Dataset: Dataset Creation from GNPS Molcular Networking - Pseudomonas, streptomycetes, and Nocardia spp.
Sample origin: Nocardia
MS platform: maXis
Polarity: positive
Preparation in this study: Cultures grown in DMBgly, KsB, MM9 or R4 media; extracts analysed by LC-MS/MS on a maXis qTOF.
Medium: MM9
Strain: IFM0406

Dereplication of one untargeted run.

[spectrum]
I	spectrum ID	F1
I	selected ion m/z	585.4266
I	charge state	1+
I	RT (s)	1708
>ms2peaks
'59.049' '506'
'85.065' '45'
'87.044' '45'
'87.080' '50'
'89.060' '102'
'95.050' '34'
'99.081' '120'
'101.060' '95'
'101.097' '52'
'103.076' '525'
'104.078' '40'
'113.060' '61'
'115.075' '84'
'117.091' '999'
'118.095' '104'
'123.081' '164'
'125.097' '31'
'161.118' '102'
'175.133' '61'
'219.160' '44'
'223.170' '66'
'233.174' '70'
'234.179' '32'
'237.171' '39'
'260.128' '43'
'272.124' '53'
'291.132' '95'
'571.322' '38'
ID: C29H61O11+; most likely C29H60O11 as [M+H]+. No structure assigned.
Chance of each structure for C29H60O11 [M+H]+: CCOCC(O)COC(C)COC(C)COC(C)COC(C)COC(C)COC(C)COC(C)COC(C)CO: 0.13; other: 0.87
Annotated peaks: m/z 59.049 C3H7O+; m/z 85.065 C5H9O+; m/z 87.044 C4H7O2+; m/z 87.080 C5H11O+; m/z 89.060 C4H9O2+; m/z 99.081 C6H11O+; m/z 101.060 C5H9O2+; m/z 101.097 C6H13O+; m/z 103.076 C5H11O2+; m/z 113.060 C6H9O2+; m/z 115.075 C6H11O2+; m/z 117.091 C6H13O2+; m/z 123.081 C8H11O+; m/z 161.118 C8H17O3+; m/z 175.133 C9H19O3+; m/z 219.160 C11H23O4+; m/z 223.170 C14H23O2+; m/z 233.174 C12H25O4+

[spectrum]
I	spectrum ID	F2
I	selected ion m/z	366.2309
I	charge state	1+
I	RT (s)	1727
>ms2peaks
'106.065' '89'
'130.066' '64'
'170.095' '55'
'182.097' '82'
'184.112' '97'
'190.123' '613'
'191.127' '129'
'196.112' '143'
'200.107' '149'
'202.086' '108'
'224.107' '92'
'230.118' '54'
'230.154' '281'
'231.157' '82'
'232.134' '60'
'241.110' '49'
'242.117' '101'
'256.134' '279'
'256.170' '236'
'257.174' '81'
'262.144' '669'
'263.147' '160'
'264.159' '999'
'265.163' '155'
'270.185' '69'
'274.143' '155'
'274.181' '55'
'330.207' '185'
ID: C20H32NO5+; most likely C20H31NO5 as [M+H]+. No structure assigned.
Annotated peaks: m/z 106.065 C7H8N+; m/z 130.066 C9H8N+; m/z 170.095 C12H12N+; m/z 182.097 C13H12N+; m/z 184.112 C13H14N+; m/z 190.123 C12H16NO+; m/z 196.112 C14H14N+; m/z 200.107 C13H14NO+; m/z 230.154 C15H20NO+; m/z 232.134 C14H18NO2+; m/z 256.170 C17H22NO+; m/z 262.144 C15H20NO3+; m/z 264.159 C15H22NO3+; m/z 270.185 C18H24NO+ (C2H8O4 lost); m/z 274.181 C17H24NO2+ (C3H8O3 lost); m/z 330.207 C20H28NO3+ (2 H2O lost)

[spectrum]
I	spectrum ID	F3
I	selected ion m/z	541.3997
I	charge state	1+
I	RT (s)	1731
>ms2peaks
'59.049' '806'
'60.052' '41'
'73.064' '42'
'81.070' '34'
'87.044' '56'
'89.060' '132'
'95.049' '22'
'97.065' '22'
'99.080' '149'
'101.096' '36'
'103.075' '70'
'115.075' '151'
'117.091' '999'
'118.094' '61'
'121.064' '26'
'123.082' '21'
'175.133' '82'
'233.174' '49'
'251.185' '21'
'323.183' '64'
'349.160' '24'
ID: C27H56O10, [M+H]+: PPG (9) or an isomer (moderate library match). CC(O)COC(C)COC(C)COC(C)COC(C)COC(C)COC(C)COC(C)COC(C)CO. (Organic oxygen compounds > Organooxygen compounds).
Annotated peaks: m/z 59.049 C3H7O+; m/z 99.080 C6H11O+; m/z 101.096 C6H13O+; m/z 115.075 C6H11O2+; m/z 117.091 C6H13O2+; m/z 175.133 C9H19O3+; m/z 233.174 C12H25O4+

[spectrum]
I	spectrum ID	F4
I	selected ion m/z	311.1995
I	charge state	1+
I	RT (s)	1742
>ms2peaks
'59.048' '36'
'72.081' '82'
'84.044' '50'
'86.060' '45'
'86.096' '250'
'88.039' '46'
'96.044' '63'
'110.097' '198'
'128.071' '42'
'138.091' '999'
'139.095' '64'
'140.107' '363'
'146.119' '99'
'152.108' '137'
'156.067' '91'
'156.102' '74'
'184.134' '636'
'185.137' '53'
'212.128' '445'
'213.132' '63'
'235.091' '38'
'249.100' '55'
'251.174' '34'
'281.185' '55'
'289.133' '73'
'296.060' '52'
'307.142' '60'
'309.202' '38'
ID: The ion is C16H27N2O4+.
Annotated peaks: m/z 72.081 C4H10N+; m/z 84.044 C4H6NO+; m/z 86.060 C4H8NO+; m/z 86.096 C5H12N+; m/z 88.039 C3H6NO2+; m/z 96.044 C5H6NO+; m/z 110.097 C7H12N+; m/z 128.071 C6H10NO2+; m/z 138.091 C8H12NO+; m/z 140.107 C8H14NO+; m/z 146.119 C7H16NO2+; m/z 152.108 C9H14NO+; m/z 156.102 C8H14NO2+; m/z 184.134 C10H18NO2+; m/z 212.128 C11H18NO3+ (C5H9NO lost); m/z 281.185 C15H25N2O3+ (CH2O lost)

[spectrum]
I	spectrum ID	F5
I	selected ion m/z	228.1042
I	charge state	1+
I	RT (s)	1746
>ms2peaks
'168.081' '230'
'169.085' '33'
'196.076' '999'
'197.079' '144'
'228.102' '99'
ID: C14H14NO2+; most likely C14H13NO2 as [M+H]+. No structure assigned.
Annotated peaks: m/z 168.081 C12H10N+ (C2H4O2 lost); m/z 196.076 C13H10NO+ (CH4O lost); m/z 228.102 C14H14NO2+ (precursor)

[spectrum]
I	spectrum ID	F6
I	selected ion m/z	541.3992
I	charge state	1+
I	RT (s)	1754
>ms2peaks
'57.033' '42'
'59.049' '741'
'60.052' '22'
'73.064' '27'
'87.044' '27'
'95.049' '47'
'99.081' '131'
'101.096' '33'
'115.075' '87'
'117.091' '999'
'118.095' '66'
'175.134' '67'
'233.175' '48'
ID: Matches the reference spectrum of PPG (9). Formula C27H56O10, ion [M+H]+, structure O(CC(C)O)C(C)COC(C)COC(C)COC(C)COC(C)COC(C)COC(C)COC(C)CO. Class: Organooxygen compounds.
Annotated peaks: m/z 57.033 C3H5O+; m/z 59.049 C3H7O+; m/z 99.081 C6H11O+; m/z 101.096 C6H13O+; m/z 115.075 C6H11O2+; m/z 117.091 C6H13O2+; m/z 175.134 C9H19O3+; m/z 233.175 C12H25O4+

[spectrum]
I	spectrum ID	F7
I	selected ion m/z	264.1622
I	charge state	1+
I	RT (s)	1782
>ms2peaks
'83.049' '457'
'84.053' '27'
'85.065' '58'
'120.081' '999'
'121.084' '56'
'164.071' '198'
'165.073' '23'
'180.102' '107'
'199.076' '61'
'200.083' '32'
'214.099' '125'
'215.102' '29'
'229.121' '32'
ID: C15H22NO3+; most likely C15H21NO3 as [M+H]+. No structure assigned. Likely class: Carboxylic acids and derivatives.
Chance of each structure for C15H21NO3 [M+H]+: Phe-C6:0, CCCCCC(=O)NC(Cc1ccccc1)C(=O)O: 0.10; 2-(4-methylpentanoylamino)-3-phenylpropanoic acid, CC(C)CCC(=O)NC(Cc1ccccc1)C(=O)O: 0.07; other: 0.83
Annotated peaks: m/z 83.049 C5H7O+; m/z 85.065 C5H9O+; m/z 120.081 C8H10N+; m/z 164.071 C9H10NO2+; m/z 180.102 C10H14NO2+ (C5H8O lost); m/z 214.099 C14H14O2+•

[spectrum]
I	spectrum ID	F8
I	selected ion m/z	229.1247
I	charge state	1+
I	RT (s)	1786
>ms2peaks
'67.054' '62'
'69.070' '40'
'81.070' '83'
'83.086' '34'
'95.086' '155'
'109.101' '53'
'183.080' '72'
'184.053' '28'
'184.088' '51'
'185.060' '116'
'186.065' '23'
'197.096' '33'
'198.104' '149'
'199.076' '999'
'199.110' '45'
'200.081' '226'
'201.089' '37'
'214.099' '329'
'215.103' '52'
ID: The ion is C15H17O2+.
Annotated peaks: m/z 67.054 C5H7+; m/z 81.070 C6H9+; m/z 95.086 C7H11+; m/z 109.101 C8H13+; m/z 183.080 C13H11O+ (C2H6O lost); m/z 185.060 C12H9O2+ (C3H8 lost); m/z 198.104 C14H14O+•; m/z 199.076 C13H11O2+ (C2H6 lost); m/z 214.099 C14H14O2+•

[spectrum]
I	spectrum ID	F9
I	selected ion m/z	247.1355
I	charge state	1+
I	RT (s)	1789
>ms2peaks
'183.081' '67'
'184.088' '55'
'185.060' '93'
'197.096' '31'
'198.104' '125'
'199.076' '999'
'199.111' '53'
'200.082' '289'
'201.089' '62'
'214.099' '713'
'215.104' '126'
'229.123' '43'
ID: The ion is C15H19O3+.
Annotated peaks: m/z 183.081 C13H11O+ (C2H8O2 lost); m/z 185.060 C12H9O2+ (C3H10O lost); m/z 198.104 C14H14O+•; m/z 199.076 C13H11O2+ (C2H8O lost); m/z 199.111 C14H15O+ (CH4O2 lost); m/z 214.099 C14H14O2+•; m/z 229.123 C15H17O2+ (H2O lost)

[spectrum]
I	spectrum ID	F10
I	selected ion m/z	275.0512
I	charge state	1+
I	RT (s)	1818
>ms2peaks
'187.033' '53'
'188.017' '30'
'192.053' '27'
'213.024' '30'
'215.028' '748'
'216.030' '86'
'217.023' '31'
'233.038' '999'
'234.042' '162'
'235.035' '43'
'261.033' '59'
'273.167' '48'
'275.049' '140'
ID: C13H11N2O3S+; most likely C13H10N2O3S as [M+H]+. No structure assigned.
Annotated peaks: m/z 187.033 C10H7N2S+ (C3H4O3 lost); m/z 215.028 C11H7N2OS+ (C2H4O2 lost); m/z 233.038 C11H9N2O2S+ (C2H2O lost); m/z 261.033 C12H9N2O3S+ (CH2 lost); m/z 275.049 C13H11N2O3S+ (precursor)

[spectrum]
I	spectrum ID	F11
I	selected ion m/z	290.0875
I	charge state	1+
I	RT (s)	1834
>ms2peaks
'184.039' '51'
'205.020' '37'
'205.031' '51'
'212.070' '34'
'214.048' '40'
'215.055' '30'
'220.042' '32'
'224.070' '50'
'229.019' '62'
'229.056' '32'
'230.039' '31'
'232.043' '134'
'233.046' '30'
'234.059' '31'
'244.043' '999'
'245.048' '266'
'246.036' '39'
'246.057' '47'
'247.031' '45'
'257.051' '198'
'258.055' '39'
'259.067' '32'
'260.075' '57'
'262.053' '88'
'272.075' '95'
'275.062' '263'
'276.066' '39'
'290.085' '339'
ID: C15H16NO3S+; most likely C15H15NO3S as [M+H]+. No structure assigned.
Annotated peaks: m/z 184.039 C11H6NO2+; m/z 205.031 C11H9O2S+ (C4H7NO lost); m/z 224.070 C14H10NO2+ (CH6OS lost); m/z 232.043 C12H10NO2S+ (C3H6O lost); m/z 244.043 C13H10NO2S+ (C2H6O lost); m/z 246.057 C13H12NO2S+ (C2H4O lost); m/z 257.051 C14H11NO2S+•; m/z 260.075 C14H14NO2S+ (CH2O lost); m/z 262.053 C13H12NO3S+ (C2H4 lost); m/z 272.075 C15H14NO2S+ (H2O lost); m/z 275.062 C14H13NO3S+•; m/z 290.085 C15H16NO3S+ (precursor)

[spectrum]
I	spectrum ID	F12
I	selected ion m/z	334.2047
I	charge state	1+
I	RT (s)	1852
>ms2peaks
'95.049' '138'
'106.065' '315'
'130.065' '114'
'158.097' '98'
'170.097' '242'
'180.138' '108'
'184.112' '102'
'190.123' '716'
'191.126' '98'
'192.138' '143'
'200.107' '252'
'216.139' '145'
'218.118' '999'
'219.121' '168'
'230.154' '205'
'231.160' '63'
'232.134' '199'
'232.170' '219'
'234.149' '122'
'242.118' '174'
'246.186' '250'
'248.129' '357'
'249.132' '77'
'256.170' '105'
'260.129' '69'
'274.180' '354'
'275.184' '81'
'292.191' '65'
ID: C19H28NO4+; most likely C19H27NO4 as [M+H]+. No structure assigned.
Annotated peaks: m/z 95.049 C6H7O+; m/z 106.065 C7H8N+; m/z 130.065 C9H8N+; m/z 158.097 C11H12N+; m/z 170.097 C12H12N+; m/z 180.138 C11H18NO+; m/z 184.112 C13H14N+; m/z 190.123 C12H16NO+; m/z 192.138 C12H18NO+; m/z 200.107 C13H14NO+; m/z 216.139 C14H18NO+; m/z 218.118 C13H16NO2+; m/z 230.154 C15H20NO+; m/z 232.134 C14H18NO2+; m/z 232.170 C15H22NO+; m/z 234.149 C14H20NO2+; m/z 246.186 C16H24NO+ (C3H4O3 lost); m/z 248.129 C14H18NO3+ (C5H10O lost); m/z 256.170 C17H22NO+ (C2H6O3 lost); m/z 260.129 C15H18NO3+ (C4H10O lost); m/z 274.180 C17H24NO2+ (C2H4O2 lost); m/z 292.191 C17H26NO3+ (C2H2O lost)

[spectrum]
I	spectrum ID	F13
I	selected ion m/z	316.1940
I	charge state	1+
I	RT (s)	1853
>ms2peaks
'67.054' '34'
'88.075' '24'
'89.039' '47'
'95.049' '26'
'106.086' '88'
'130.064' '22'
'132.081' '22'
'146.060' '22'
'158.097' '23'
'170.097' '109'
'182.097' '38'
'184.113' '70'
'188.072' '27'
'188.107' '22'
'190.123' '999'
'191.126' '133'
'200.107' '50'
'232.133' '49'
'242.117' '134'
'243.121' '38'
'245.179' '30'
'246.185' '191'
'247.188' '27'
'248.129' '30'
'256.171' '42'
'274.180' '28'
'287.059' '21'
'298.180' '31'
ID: Tentative composition C19H26NO3+.
Annotated peaks: m/z 89.039 C7H5+; m/z 106.086 C4H12NO2+; m/z 170.097 C12H12N+; m/z 184.113 C13H14N+; m/z 190.123 C12H16NO+; m/z 200.107 C13H14NO+; m/z 232.133 C14H18NO2+ (C5H8O lost); m/z 242.117 C15H16NO2+ (C4H10O lost); m/z 246.185 C16H24NO+ (C3H2O2 lost); m/z 256.171 C17H22NO+ (C2H4O2 lost)

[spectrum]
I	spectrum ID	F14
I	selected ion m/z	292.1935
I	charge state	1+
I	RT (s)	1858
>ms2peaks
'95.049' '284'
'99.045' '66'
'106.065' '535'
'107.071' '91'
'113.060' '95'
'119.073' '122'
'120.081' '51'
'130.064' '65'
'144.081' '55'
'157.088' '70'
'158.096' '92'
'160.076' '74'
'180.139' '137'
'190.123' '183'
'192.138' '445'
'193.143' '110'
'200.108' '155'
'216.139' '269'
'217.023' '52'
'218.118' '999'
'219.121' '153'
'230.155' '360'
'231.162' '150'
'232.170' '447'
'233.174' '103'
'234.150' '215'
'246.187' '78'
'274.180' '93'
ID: The ion is C17H26NO3+.
Annotated peaks: m/z 95.049 C6H7O+; m/z 99.045 C5H7O2+; m/z 106.065 C7H8N+; m/z 113.060 C6H9O2+; m/z 119.073 C8H9N+•; m/z 120.081 C8H10N+; m/z 144.081 C10H10N+; m/z 158.096 C11H12N+; m/z 160.076 C10H10NO+; m/z 180.139 C11H18NO+; m/z 190.123 C12H16NO+; m/z 192.138 C12H18NO+; m/z 216.139 C14H18NO+ (C3H8O2 lost); m/z 218.118 C13H16NO2+ (C4H10O lost); m/z 230.155 C15H20NO+ (C2H6O2 lost); m/z 231.162 C15H21NO+•; m/z 232.170 C15H22NO+ (C2H4O2 lost); m/z 234.150 C14H20NO2+ (C3H6O lost); m/z 246.187 C16H24NO+ (CH2O2 lost); m/z 274.180 C17H24NO2+ (H2O lost)

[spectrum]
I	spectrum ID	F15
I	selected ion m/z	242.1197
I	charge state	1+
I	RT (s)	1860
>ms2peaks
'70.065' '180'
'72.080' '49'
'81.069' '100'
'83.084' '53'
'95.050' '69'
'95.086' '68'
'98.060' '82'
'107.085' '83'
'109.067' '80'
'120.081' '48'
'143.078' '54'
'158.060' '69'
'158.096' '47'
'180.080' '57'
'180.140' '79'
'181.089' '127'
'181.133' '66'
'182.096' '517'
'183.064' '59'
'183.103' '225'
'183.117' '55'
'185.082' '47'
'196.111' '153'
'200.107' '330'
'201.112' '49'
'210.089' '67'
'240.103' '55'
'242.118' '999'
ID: The ion is C15H16NO2+.
Annotated peaks: m/z 70.065 C4H8N+; m/z 72.080 C4H10N+; m/z 95.050 C6H7O+; m/z 95.086 C7H11+; m/z 98.060 C5H8NO+; m/z 107.085 C8H11+; m/z 120.081 C8H10N+; m/z 158.060 C10H8NO+ (C5H8O lost); m/z 158.096 C11H12N+ (C4H4O2 lost); m/z 180.080 C13H10N+ (C2H6O2 lost); m/z 181.089 C13H11N+•; m/z 182.096 C13H12N+ (C2H4O2 lost); m/z 183.103 C13H13N+•; m/z 183.117 C14H15+ (CHNO2 lost); m/z 196.111 C14H14N+ (CH2O2 lost); m/z 200.107 C13H14NO+ (C2H2O lost); m/z 242.118 C15H16NO2+ (precursor)

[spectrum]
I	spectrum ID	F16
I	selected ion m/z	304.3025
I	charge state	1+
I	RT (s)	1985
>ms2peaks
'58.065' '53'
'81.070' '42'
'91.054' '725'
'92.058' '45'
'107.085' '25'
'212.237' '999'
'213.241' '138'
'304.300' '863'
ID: [M]+ of C21H38N: Benzododecinium, CCCCCCCCCCCC[N+](C)(C)Cc1ccccc1, or an isomer much like it. Likely class: Benzene and substituted derivatives.
Chance of each structure for C21H38N [M]+: Benzododecinium, CCCCCCCCCCCC[N+](C)(C)Cc1ccccc1: 0.93; other: 0.07
Annotated peaks: m/z 58.065 C3H8N+; m/z 81.070 C6H9+; m/z 91.054 C7H7+; m/z 212.237 C14H30N+ (C7H8 lost); m/z 304.300 C21H38N+ (precursor)

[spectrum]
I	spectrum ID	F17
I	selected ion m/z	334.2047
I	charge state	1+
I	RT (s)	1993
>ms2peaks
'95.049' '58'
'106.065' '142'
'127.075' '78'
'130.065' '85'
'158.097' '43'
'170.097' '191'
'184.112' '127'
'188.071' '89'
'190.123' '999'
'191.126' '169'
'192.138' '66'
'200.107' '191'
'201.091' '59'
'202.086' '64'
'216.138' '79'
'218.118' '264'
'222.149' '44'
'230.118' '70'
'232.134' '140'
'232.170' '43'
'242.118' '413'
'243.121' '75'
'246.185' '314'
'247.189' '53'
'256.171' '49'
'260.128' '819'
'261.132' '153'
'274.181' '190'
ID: C19H28NO4+; most likely C19H27NO4 as [M+H]+. No structure assigned.
Annotated peaks: m/z 95.049 C6H7O+; m/z 106.065 C7H8N+; m/z 127.075 C7H11O2+; m/z 130.065 C9H8N+; m/z 158.097 C11H12N+; m/z 170.097 C12H12N+; m/z 184.112 C13H14N+; m/z 188.071 C11H10NO2+; m/z 190.123 C12H16NO+; m/z 192.138 C12H18NO+; m/z 200.107 C13H14NO+; m/z 201.091 C13H13O2+; m/z 202.086 C12H12NO2+; m/z 216.138 C14H18NO+; m/z 218.118 C13H16NO2+; m/z 222.149 C13H20NO2+; m/z 230.118 C14H16NO2+; m/z 232.134 C14H18NO2+; m/z 232.170 C15H22NO+; m/z 246.185 C16H24NO+ (C3H4O3 lost); m/z 256.171 C17H22NO+ (C2H6O3 lost); m/z 260.128 C15H18NO3+ (C4H10O lost); m/z 274.181 C17H24NO2+ (C2H4O2 lost)

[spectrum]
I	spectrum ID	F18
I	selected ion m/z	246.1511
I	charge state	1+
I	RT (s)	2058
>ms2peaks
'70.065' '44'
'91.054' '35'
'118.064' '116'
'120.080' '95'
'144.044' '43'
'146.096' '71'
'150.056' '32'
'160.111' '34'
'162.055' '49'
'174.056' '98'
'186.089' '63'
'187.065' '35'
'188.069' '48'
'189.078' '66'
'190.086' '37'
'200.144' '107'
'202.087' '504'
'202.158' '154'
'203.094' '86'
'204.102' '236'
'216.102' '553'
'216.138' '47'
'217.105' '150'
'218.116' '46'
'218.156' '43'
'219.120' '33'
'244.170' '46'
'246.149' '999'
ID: The ion is C15H20NO2+.
Annotated peaks: m/z 70.065 C4H8N+; m/z 91.054 C7H7+; m/z 118.064 C8H8N+; m/z 120.080 C8H10N+; m/z 144.044 C9H6NO+; m/z 146.096 C10H12N+; m/z 150.056 C8H8NO2+ (C7H12 lost); m/z 160.111 C11H14N+ (C4H6O2 lost); m/z 162.055 C9H8NO2+ (C6H12 lost); m/z 174.056 C10H8NO2+ (C5H12 lost); m/z 189.078 C11H11NO2+•; m/z 190.086 C11H12NO2+ (C4H8 lost); m/z 200.144 C14H18N+ (CH2O2 lost); m/z 202.087 C12H12NO2+ (C3H8 lost); m/z 202.158 C14H20N+ (CO2 lost); m/z 203.094 C12H13NO2+•; m/z 204.102 C12H14NO2+ (C3H6 lost); m/z 216.102 C13H14NO2+ (C2H6 lost); m/z 216.138 C14H18NO+ (CH2O lost); m/z 246.149 C15H20NO2+ (precursor)

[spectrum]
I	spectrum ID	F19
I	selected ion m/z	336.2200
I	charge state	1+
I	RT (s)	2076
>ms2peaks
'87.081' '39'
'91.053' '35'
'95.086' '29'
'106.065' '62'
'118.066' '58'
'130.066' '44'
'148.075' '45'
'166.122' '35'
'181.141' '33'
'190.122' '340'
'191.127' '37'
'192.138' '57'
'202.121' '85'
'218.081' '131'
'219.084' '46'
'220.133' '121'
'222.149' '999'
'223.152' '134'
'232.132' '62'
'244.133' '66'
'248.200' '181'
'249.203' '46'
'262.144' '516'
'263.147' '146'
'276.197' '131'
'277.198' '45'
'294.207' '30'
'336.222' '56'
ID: C19H30NO4+; most likely C19H29NO4 as [M+H]+. No structure assigned.
Annotated peaks: m/z 106.065 C7H8N+; m/z 118.066 C8H8N+; m/z 130.066 C9H8N+; m/z 148.075 C9H10NO+; m/z 190.122 C12H16NO+; m/z 192.138 C12H18NO+; m/z 202.121 C13H16NO+; m/z 220.133 C13H18NO2+; m/z 222.149 C13H20NO2+; m/z 232.132 C14H18NO2+; m/z 248.200 C16H26NO+ (C3H4O3 lost); m/z 262.144 C15H20NO3+ (C4H10O lost); m/z 276.197 C17H26NO2+ (C2H4O2 lost)

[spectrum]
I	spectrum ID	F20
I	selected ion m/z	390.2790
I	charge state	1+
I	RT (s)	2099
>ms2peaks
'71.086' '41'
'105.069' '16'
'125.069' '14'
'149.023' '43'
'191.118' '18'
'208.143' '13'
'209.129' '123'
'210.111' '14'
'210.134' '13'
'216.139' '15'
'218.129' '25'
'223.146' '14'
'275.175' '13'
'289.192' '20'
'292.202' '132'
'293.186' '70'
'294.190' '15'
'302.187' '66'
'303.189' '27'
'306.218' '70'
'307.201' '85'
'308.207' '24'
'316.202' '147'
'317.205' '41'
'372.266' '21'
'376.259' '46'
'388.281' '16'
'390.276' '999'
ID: C22H36N3O3+; most likely C22H35N3O3 as [M+H]+. No structure assigned.
Chance of each structure for C22H35N3O3 [M+H]+: CCC(C)(C)C(=O)Nc1cc(NC(=O)C(C)(C)C)cc(NC(=O)C(C)(C)C)c1: 0.14; CC(C)(C)CC(=O)Nc1cc(NC(=O)C(C)(C)C)cc(NC(=O)C(C)(C)C)c1: 0.09; other: 0.77
Annotated peaks: m/z 71.086 C5H11+; m/z 105.069 C8H9+; m/z 149.023 C8H5O3+; m/z 191.118 C11H15N2O+; m/z 209.129 C11H17N2O2+; m/z 210.111 C11H16NO3+; m/z 216.139 C14H18NO+; m/z 218.129 C12H16N3O+; m/z 223.146 C12H19N2O2+; m/z 275.175 C16H23N2O2+; m/z 289.192 C17H25N2O2+; m/z 292.202 C16H26N3O2+ (C6H10O lost); m/z 293.186 C16H25N2O3+ (C6H11N lost); m/z 302.187 C17H24N3O2+ (C5H12O lost); m/z 306.218 C17H28N3O2+ (C5H8O lost); m/z 307.201 C17H27N2O3+ (C5H9N lost); m/z 316.202 C18H26N3O2+ (C4H10O lost); m/z 372.266 C22H34N3O2+ (H2O lost); m/z 376.259 C21H34N3O3+ (CH2 lost); m/z 390.276 C22H36N3O3+ (precursor)

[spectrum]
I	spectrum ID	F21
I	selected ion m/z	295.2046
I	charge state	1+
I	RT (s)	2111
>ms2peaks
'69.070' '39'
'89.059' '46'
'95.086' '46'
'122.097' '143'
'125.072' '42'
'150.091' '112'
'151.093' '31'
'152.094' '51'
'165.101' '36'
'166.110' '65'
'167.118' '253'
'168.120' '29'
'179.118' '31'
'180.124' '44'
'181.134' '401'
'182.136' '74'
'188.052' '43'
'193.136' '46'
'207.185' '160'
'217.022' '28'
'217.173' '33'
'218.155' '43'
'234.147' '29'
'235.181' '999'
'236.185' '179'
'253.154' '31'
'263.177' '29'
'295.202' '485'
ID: C16H27N2O3+; most likely C16H26N2O3 as [M+H]+. No structure assigned. Likely class: Carboxylic acids and derivatives.
Annotated peaks: m/z 95.086 C7H11+; m/z 122.097 C8H12N+; m/z 125.072 C6H9N2O+; m/z 150.091 C9H12NO+; m/z 167.118 C9H15N2O+; m/z 181.134 C10H17N2O+; m/z 207.185 C13H23N2+ (C3H4O3 lost); m/z 218.155 C14H20NO+ (C2H7NO2 lost); m/z 235.181 C14H23N2O+ (C2H4O2 lost); m/z 295.202 C16H27N2O3+ (precursor)

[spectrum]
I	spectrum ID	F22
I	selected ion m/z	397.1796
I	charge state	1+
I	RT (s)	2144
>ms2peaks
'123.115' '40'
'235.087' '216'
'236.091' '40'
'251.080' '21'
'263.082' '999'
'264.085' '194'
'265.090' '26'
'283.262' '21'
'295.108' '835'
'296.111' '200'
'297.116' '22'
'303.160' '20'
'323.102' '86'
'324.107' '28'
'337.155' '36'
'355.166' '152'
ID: C22H25N2O5+; most likely C22H24N2O5 as [M+H]+. No structure assigned.
Annotated peaks: m/z 235.087 C15H11N2O+; m/z 263.082 C16H11N2O2+; m/z 295.108 C17H15N2O3+; m/z 323.102 C18H15N2O4+ (C4H10O lost); m/z 355.166 C20H23N2O4+ (C2H2O lost)
